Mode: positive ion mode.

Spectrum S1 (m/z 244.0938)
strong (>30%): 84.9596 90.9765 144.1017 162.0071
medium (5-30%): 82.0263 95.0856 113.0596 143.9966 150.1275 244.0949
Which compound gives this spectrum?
The ion is C12H15NNaO3+. Another ion of the same compound would help confirm this. It comes off at 65 s.
Assigned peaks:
82.0263 C2H5NNaO+
95.0856 C7H11+
113.0596 C6H9O2+
244.0949 C12H15NNaO3+ (precursor)

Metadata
Instrument: Q Exactive
Method: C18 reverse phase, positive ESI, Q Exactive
Run type: pooled QC
Title: Chemical and Genetic Fungal Diversity
